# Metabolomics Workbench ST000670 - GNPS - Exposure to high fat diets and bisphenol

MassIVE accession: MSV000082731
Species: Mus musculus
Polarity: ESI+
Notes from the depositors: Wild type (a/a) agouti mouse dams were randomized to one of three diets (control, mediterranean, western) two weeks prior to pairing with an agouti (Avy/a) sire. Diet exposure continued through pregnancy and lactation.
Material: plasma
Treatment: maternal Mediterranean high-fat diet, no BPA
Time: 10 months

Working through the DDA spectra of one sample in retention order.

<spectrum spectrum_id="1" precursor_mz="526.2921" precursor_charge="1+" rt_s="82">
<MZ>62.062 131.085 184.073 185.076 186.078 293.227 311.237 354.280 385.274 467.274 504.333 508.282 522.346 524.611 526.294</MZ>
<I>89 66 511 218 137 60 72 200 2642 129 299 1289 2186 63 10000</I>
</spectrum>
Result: Ion formula C27H45NO7P+; adduct and structure open. Estimated probability 1.00.
Peaks:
184.073 C5H15NO4P+
385.274 C25H37O3+
508.282 C27H43NO6P+
526.294 C27H45NO7P+ precursor

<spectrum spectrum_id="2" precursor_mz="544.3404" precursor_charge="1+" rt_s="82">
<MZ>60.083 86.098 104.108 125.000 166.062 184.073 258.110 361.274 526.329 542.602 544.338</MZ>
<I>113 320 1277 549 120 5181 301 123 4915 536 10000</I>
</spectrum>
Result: Lipid: LPC 20:4 (C28H50NO7P, [M+H]+).
Peaks:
86.098 C5H12N+
104.108 C5H14NO+
125.000 C2H6O4P+
184.073 C5H15NO4P+
258.110 C8H21NO6P+
526.329 C28H49NO6P+
544.338 C28H51NO7P+ precursor

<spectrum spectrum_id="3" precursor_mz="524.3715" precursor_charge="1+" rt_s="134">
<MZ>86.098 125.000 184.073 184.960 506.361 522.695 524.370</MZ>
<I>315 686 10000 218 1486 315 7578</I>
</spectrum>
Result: [M+H]+ of LPC 18:0, C26H54NO7P; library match, given at the level the spectrum supports. The spectrum gives chain length, not branching or attachment site. Class: lysophosphatidylcholine.
Peaks:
86.098 C5H12N+
184.073 C5H15NO4P+
506.361 C26H53NO6P+
524.370 C26H55NO7P+ precursor

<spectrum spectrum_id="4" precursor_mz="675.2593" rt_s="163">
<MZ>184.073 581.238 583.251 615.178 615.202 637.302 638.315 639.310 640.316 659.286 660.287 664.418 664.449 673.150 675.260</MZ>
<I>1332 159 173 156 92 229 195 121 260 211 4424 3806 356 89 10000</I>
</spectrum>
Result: Unknown.

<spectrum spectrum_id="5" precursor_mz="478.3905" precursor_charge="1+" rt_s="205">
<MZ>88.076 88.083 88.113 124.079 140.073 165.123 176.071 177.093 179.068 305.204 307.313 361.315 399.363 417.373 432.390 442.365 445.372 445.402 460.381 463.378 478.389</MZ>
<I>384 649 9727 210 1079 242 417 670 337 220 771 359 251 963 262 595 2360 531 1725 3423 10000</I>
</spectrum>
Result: Ion formula probably C29H52NO4+. Estimated probability 0.75.
Peaks:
88.113 C5H14N+
176.071 C10H10NO2+
177.093 C11H13O2+
417.373 C28H49O2+
442.365 C29H48NO2+
460.381 C29H50NO3+
478.389 C29H52NO4+ precursor

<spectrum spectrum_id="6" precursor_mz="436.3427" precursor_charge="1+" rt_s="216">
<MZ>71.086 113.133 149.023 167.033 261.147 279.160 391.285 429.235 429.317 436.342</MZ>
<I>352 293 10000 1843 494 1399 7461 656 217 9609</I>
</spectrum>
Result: C26H46NO4+; most likely C26H42O4 as [M+NH4]+. No structure assigned. Estimated probability 0.94.
Peaks:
149.023 C8H5O3+
167.033 C8H7O4+
279.160 C16H23O4+
391.285 C24H39O4+
436.342 C26H46NO4+ precursor

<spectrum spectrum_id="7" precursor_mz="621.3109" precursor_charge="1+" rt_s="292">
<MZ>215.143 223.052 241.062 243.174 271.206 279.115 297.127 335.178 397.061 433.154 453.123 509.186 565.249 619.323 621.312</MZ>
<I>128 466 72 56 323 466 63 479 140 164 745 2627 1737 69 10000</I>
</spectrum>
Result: C33H51O7P2+; most likely C33H50O7P2 as [M+H]+. No structure assigned. Estimated probability 0.93.
Peaks:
215.143 C15H19O+
223.052 C11H12O3P+
271.206 C19H27O+
397.061 C17H19O7P2+
433.154 C19H31O7P2+
453.123 C21H27O7P2+
509.186 C25H35O7P2+
565.249 C29H43O7P2+
621.312 C33H51O7P2+ precursor
Ranked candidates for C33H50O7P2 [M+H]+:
CC(C)(C)c1ccc(OP2OCC3(CO2)COP(=O)(Oc2ccc(C(C)(C)C)cc2C(C)(C)C)OC3)c(C(C)(C)C)c1, p=30%
CC(C)(C)c1ccc(OP2(=O)OCC3(CO2)COP(=O)(c2ccc(C(C)(C)C)cc2C(C)(C)C)OC3)c(C(C)(C)C)c1 (in silico), p=4%
something else, p=66%

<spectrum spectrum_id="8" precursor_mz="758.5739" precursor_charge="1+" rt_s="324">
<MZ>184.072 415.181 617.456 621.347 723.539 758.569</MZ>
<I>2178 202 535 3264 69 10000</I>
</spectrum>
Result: Fragments are those of a phosphatidylcholine. Mass fits PC 34:2, C42H80NO8P, as [M+H]+. Sum composition; the individual chains are not resolved.
Peaks:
184.072 C5H15NO4P+
617.456 C34H66O7P+
758.569 C42H81NO8P+ precursor

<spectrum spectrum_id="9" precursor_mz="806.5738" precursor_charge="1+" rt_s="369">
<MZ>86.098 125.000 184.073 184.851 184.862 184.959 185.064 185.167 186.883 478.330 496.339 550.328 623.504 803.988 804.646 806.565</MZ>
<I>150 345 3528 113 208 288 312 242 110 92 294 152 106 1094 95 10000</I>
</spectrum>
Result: phosphatidylcholine; PC 38:6; C46H80NO8P; [M+H]+.
Peaks:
86.098 C5H12N+
125.000 C2H6O4P+
184.073 C5H15NO4P+
550.328 C30H49NO6P+
806.565 C46H81NO8P+ precursor

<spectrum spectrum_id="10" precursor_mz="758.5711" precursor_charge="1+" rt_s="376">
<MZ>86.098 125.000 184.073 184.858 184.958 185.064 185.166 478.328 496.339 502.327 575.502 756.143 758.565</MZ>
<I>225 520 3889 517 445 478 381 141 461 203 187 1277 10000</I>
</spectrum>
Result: [M+H]+ of PC 34:2, C42H80NO8P (rule-based lipid annotation).
Peaks:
86.098 C5H12N+
125.000 C2H6O4P+
184.073 C5H15NO4P+
496.339 C24H51NO7P+
502.327 C26H49NO6P+
575.502 C37H67O4+
758.565 C42H81NO8P+ precursor

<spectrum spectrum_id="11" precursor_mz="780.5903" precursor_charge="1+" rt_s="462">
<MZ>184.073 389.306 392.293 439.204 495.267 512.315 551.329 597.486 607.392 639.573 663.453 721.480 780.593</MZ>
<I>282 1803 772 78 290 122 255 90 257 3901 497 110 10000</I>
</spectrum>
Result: Ion formula C45H83NO7P+; adduct and structure open. Class: Glycerophospholipids. Estimated probability 1.00.
Peaks:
184.073 C5H15NO4P+
389.306 C25H41O3+
639.573 C43H75O3+
780.593 C45H83NO7P+ precursor

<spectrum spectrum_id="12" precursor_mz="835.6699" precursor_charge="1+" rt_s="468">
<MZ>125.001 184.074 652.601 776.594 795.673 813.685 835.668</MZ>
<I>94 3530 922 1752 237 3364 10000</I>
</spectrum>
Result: Ion formula C47H93N2NaO6P+; adduct and structure open. Class: Sphingolipids. Estimated probability 0.96.
Peaks:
776.594 C44H84NNaO6P+
835.668 C47H93N2NaO6P+ precursor

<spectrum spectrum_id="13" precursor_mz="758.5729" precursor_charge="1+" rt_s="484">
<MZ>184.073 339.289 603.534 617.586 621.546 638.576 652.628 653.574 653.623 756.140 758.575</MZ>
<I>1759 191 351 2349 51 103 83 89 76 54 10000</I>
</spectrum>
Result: Lipid: PC 34:2 (C42H80NO8P, [M+H]+).
Peaks:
184.073 C5H15NO4P+
339.289 C21H39O3+
603.534 C39H71O4+
617.586 C41H77O3+
638.576 C39H76NO5+
758.575 C42H81NO8P+ precursor

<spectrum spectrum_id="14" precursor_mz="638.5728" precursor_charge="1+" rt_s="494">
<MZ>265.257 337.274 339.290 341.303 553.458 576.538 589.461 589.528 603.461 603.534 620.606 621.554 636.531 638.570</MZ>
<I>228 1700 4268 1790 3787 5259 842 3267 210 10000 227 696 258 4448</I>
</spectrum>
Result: Ion formula C39H76NO5+; adduct and structure open. Class: Glycerolipids. Estimated probability 1.00.
Peaks:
337.274 C21H37O3+
339.290 C21H39O3+
341.303 C21H41O3+
576.538 C37H70NO3+
603.534 C39H71O4+
638.570 C39H76NO5+ precursor

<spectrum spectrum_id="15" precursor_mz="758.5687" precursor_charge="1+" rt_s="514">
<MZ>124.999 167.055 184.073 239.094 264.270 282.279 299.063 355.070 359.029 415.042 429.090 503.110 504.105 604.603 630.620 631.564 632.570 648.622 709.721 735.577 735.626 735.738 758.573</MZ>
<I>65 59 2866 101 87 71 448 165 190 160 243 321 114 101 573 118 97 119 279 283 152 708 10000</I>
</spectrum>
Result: Fragments are those of a phosphatidylcholine. Mass fits PC 34:2, C42H80NO8P, as [M+H]+.
Peaks:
184.073 C5H15NO4P+
758.573 C42H81NO8P+ precursor

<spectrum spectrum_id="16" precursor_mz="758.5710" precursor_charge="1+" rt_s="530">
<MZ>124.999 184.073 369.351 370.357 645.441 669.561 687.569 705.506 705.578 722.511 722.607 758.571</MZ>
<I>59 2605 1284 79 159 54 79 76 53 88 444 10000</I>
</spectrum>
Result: phosphatidylcholine; PC 34:2; C42H80NO8P; [M+H]+.
Peaks:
184.073 C5H15NO4P+
369.351 C27H45+
758.571 C42H81NO8P+ precursor

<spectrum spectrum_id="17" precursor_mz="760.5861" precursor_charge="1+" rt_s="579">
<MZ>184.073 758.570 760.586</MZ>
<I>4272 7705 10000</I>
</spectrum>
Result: [M+H]+ of PC 34:1, C42H82NO8P (rule-based lipid annotation). Only the total of carbons and double bonds is known.
Peaks:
184.073 C5H15NO4P+
760.586 C42H83NO8P+ precursor

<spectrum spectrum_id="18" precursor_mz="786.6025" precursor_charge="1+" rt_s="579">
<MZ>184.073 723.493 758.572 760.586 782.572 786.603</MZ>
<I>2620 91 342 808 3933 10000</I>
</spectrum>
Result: Fragments are those of a phosphatidylcholine. Mass fits PC 36:2, C44H84NO8P, as [M+H]+.
Peaks:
184.073 C5H15NO4P+
758.572 C42H81NO8P+
760.586 C42H83NO8P+
786.603 C44H85NO8P+ precursor
